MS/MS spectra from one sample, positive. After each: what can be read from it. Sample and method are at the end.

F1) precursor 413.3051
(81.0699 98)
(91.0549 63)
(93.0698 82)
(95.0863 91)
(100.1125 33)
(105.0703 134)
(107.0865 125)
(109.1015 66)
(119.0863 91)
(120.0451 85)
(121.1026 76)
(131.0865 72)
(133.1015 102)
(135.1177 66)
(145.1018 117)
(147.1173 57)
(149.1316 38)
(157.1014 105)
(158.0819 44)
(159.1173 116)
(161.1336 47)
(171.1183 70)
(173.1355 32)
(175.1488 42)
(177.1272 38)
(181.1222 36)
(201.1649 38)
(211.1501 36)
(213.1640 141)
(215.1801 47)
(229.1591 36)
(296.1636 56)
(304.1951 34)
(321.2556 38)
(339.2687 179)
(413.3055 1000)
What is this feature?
Ion formula C27H41O3+; adduct and structure open. Likely class: Steroids and steroid derivatives. tR 8.5 min.
Chance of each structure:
  CC(CCC(=O)OCC(O)CO)C1CCC2C3CCC4CC(=O)CCC4(C)C3CCC12C as [M+H-2H2O]+ (in silico) (14%)
  COC(=O)CCC(C)C1CCC2C3CCC4CC(OC(C)=O)CCC4(C)C3CC(O)C12C as [M+H-2H2O]+ (6%)
  CC(CCC(=O)OCCCO)C1CCC2C3CCC4CC(=O)CCC4(C)C3CC(O)C12C as [M+H-2H2O]+ (in silico) (4%)
  Calcipotriol, C=C1C(=CC=C2CCCC3(C)C2CCC3C(C)C=CC(O)C2CC2)CC(O)CC1O as [M+H]+ (4%)
  CC(CC(=O)OCC=CCO)C1CCC2C3CCC4CC(O)CCC4(C)C3CC(O)C12C as [M+H-2H2O]+ (3%)
  not listed (69%)
Peak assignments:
  81.0699: C6H9+
  91.0549: C7H7+
  93.0698: C7H9+
  95.0863: C7H11+
  105.0703: C8H9+
  107.0865: C8H11+
  109.1015: C8H13+
  119.0863: C9H11+
  131.0865: C10H11+
  133.1015: C10H13+
  135.1177: C10H15+
  145.1018: C11H13+
  147.1173: C11H15+
  157.1014: C12H13+
  159.1173: C12H15+
  161.1336: C12H17+
  171.1183: C13H15+
  175.1488: C13H19+
  177.1272: C12H17O+
  181.1222: C11H17O2+
  201.1649: C15H21+
  213.1640: C16H21+
  215.1801: C16H23+
  229.1591: C16H21O+
  339.2687: C24H35O+
  413.3055: C27H41O3+ (precursor)

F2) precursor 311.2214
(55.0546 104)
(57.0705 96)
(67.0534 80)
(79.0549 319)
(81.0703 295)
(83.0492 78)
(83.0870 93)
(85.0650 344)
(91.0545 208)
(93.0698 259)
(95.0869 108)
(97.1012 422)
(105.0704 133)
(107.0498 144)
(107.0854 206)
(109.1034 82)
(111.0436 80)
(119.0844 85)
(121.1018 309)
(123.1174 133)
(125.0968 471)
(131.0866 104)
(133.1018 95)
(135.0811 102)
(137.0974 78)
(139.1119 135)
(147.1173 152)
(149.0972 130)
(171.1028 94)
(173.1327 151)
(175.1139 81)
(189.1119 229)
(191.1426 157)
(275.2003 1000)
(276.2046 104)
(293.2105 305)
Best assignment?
Ion formula C18H31O4+; adduct and structure open. Likely class: Fatty Acyls. tR 8.4 min.
Peak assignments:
  55.0546: C4H7+
  57.0705: C4H9+
  79.0549: C6H7+
  81.0703: C6H9+
  83.0492: C5H7O+
  85.0650: C5H9O+
  91.0545: C7H7+
  93.0698: C7H9+
  97.1012: C7H13+
  105.0704: C8H9+
  107.0498: C7H7O+
  107.0854: C8H11+
  111.0436: C6H7O2+
  121.1018: C9H13+
  123.1174: C9H15+
  125.0968: C8H13O+
  131.0866: C10H11+
  133.1018: C10H13+
  135.0811: C9H11O+
  137.0974: C9H13O+
  139.1119: C9H15O+
  147.1173: C11H15+
  149.0972: C10H13O+
  171.1028: C9H15O3+
  189.1119: C9H17O4+
  275.2003: C18H27O2+
  293.2105: C18H29O3+

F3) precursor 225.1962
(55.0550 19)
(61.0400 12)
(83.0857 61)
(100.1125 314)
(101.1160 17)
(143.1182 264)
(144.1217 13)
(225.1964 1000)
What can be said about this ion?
Dicyclohexylurea, O=C(NC1CCCCC1)NC1CCCCC1; C13H24N2O, [M+H]+. No standard was run. tR 8.0 min.
Chance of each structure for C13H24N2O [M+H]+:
  Dicyclohexylurea, O=C(NC1CCCCC1)NC1CCCCC1 (96%)
  not listed (4%)
Peak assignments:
  55.0550: C4H7+
  83.0857: C6H11+ (*C1CCCCC1)
  100.1125: C6H14N+ (*NC1CCCCC1)
  143.1182: C7H15N2O+ (*NC(=O)NC1CCCCC1)
  225.1964: C13H25N2O+ (precursor)

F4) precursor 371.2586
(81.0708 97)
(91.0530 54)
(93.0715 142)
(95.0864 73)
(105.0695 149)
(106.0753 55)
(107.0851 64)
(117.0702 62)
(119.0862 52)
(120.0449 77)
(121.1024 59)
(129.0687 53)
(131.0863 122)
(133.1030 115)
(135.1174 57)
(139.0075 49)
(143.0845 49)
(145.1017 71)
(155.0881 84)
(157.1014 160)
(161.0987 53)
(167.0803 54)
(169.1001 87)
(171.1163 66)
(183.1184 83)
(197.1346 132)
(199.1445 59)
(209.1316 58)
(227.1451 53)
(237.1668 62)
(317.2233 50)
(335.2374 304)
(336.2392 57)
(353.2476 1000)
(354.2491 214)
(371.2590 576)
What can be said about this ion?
Ion formula C24H35O3+; adduct and structure open. tR 7.9 min.
Peak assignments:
  81.0708: C6H9+
  95.0864: C7H11+
  105.0695: C8H9+
  107.0851: C8H11+
  117.0702: C9H9+
  119.0862: C9H11+
  121.1024: C9H13+
  131.0863: C10H11+
  135.1174: C10H15+
  145.1017: C11H13+
  157.1014: C12H13+
  183.1184: C14H15+
  227.1451: C16H19O+
  335.2374: C24H31O+
  353.2476: C24H33O2+
  371.2590: C24H35O3+ (precursor)

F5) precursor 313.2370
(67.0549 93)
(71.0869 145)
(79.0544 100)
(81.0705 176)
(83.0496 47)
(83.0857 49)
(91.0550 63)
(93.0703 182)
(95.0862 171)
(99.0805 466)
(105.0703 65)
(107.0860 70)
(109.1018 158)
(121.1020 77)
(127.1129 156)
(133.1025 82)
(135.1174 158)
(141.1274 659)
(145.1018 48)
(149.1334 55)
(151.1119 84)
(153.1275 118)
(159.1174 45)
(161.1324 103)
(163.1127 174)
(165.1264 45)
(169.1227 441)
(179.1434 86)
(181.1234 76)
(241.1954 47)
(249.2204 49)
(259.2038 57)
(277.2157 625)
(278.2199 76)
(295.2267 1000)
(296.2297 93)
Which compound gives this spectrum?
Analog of FA 18:2;O; mass difference +15.9949, +O. 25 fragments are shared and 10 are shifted. Formula C18H32O4, [M+H]+. The scaffold is a hypothesis. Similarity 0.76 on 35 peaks. tR 8.1 min.
Peak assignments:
  67.0549: C5H7+
  79.0544: C6H7+
  81.0705: C6H9+
  83.0496: C5H7O+
  83.0857: C6H11+
  91.0550: C7H7+
  93.0703: C7H9+
  95.0862: C7H11+
  99.0805: C6H11O+
  105.0703: C8H9+
  107.0860: C8H11+
  109.1018: C8H13+
  121.1020: C9H13+
  127.1129: C8H15O+
  133.1025: C10H13+
  135.1174: C10H15+
  145.1018: C11H13+
  149.1334: C11H17+
  151.1119: C10H15O+
  153.1275: C10H17O+
  161.1324: C12H17+
  163.1127: C11H15O+
  169.1227: C10H17O2+
  179.1434: C12H19O+
  181.1234: C11H17O2+
  277.2157: C18H29O2+
  295.2267: C18H31O3+

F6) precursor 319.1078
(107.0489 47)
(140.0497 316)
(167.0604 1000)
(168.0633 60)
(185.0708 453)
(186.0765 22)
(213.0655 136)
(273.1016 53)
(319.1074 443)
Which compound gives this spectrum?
Likely formula C19H14N2O3 ([M+H]+, ion C19H15N2O3+). tR 8.5 min.
Peak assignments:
  107.0489: C7H7O+
  140.0497: C10H6N+
  167.0604: C11H7N2+
  185.0708: C11H9N2O+
  213.0655: C12H9N2O2+
  319.1074: C19H15N2O3+ (precursor)

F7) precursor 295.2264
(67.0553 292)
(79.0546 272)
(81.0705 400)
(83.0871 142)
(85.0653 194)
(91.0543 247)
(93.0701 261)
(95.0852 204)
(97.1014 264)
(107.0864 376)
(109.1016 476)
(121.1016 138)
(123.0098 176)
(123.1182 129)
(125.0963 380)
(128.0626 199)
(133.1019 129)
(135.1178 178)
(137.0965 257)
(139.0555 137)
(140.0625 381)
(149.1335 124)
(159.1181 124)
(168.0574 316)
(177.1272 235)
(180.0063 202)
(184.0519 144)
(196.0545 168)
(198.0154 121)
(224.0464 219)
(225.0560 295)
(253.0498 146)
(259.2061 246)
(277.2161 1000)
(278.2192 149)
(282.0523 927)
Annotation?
Ion formula C18H31O3+; adduct and structure open. tR 8.2 min.
Peak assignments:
  67.0553: C5H7+
  79.0546: C6H7+
  81.0705: C6H9+
  85.0653: C5H9O+
  91.0543: C7H7+
  93.0701: C7H9+
  95.0852: C7H11+
  97.1014: C7H13+
  107.0864: C8H11+
  109.1016: C8H13+
  121.1016: C9H13+
  123.1182: C9H15+
  125.0963: C8H13O+
  128.0626: C10H8+•
  133.1019: C10H13+
  135.1178: C10H15+
  137.0965: C9H13O+
  149.1335: C11H17+
  159.1181: C12H15+
  177.1272: C12H17O+
  259.2061: C18H27O+
  277.2161: C18H29O2+

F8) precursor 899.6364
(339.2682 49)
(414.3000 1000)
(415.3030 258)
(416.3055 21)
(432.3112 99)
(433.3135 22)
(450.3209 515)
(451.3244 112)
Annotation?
Level 2: Glycoursodeoxycholic acid | C26H43NO5 | [2M+H]+ | CC(CCC(=O)NCC(=O)O)C1CCC2C3C(O)CC4CC(O)CCC4(C)C3CCC12C The spectrum does not separate it from glycodeoxycholic acid (CC(CCC(=O)NCC(=O)O)C1CCC2C3CCC4CC(O)CCC4(C)C3CC(O)C12C). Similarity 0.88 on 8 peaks. tR 8.5 min.
Peak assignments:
  339.2682: C24H35O+
  414.3000: C26H40NO3+
  432.3112: C26H42NO4+

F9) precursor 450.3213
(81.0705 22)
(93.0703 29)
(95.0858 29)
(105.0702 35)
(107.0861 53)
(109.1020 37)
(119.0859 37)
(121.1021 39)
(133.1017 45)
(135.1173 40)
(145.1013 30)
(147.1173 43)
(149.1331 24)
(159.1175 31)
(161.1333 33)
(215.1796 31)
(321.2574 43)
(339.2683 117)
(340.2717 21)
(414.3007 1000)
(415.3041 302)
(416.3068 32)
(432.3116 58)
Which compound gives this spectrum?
Ion formula C26H44NO5+; adduct and structure open. tR 8.5 min.
Peak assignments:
  107.0861: C8H11+
  133.1017: C10H13+
  147.1173: C11H15+
  321.2574: C24H33+
  339.2683: C24H35O+
  414.3007: C26H40NO3+
  432.3116: C26H42NO4+

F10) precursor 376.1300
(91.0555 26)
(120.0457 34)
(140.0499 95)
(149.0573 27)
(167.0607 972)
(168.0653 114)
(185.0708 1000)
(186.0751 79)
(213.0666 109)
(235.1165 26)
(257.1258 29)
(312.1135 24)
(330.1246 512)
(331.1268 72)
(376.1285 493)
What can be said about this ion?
Likely formula C21H17N3O4 ([M+H]+, ion C21H18N3O4+). tR 8.0 min.
Chance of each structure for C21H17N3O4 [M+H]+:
  O=C(NC(Cc1ccc(O)cc1)C(=O)O)c1cc2c(cn1)[nH]c1ccccc12 (17%)
  O=C(NC(Cc1ccc(O)cc1)C(=O)O)c1nccc2c1[nH]c1ccccc12 (in silico) (16%)
  not listed (67%)
Peak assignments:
  140.0499: C10H6N+
  167.0607: C11H7N2+
  185.0708: C11H9N2O+
  213.0666: C12H9N2O2+
  330.1246: C20H16N3O2+
  376.1285: C21H18N3O4+ (precursor)

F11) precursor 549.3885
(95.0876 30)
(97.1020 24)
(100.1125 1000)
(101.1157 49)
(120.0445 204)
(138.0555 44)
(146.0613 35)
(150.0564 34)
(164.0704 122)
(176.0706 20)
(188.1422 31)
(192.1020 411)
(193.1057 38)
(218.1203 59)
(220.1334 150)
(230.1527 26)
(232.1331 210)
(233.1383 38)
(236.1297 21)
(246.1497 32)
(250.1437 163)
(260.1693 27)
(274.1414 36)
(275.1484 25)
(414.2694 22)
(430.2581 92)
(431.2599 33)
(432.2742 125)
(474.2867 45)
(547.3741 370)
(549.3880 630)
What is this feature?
Ion formula C31H53N2O6+; adduct and structure open. tR 8.1 min.
Peak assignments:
  100.1125: C6H14N+
  120.0445: C7H6NO+
  138.0555: C7H8NO2+
  164.0704: C9H10NO2+
  192.1020: C11H14NO2+
  220.1334: C13H18NO2+
  232.1331: C14H18NO2+
  250.1437: C14H20NO3+
  432.2742: C25H38NO5+
  549.3880: C31H53N2O6+ (precursor)

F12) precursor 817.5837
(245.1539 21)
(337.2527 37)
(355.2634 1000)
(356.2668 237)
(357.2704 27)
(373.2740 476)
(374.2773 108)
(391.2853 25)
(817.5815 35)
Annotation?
Ion formula C48H81O10+; adduct and structure open. tR 8.3 min.
Chance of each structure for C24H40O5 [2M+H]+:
  cholic acid, CC(CCC(=O)O)C1CCC2C3C(O)CC4CC(O)CCC4(C)C3CC(O)C12C (30%)
  not listed (70%)
Peak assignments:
  355.2634: C24H35O2+
  373.2740: C24H37O3+
  817.5815: C48H81O10+ (precursor)

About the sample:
Instrument: ESI-qQTOF Impact II
Study design: Streptomyces sp. BRA-346 was grown in four culture media (A1, TSB, TSBY, ISP2) to compare secondary metabolite production. Ethyl acetate extracts were analysed by UPLC-MS/MS, with medium-only controls and DMSO blanks. A1 was grown in two independent batches (C3 and C5).
Method: positive mode UPLC-MS/MS
Run type: medium control
Extract: ethyl acetate crude extract
Medium: A1
Dataset: Streptomyces sp. BRA-346 CultureMediaVariation
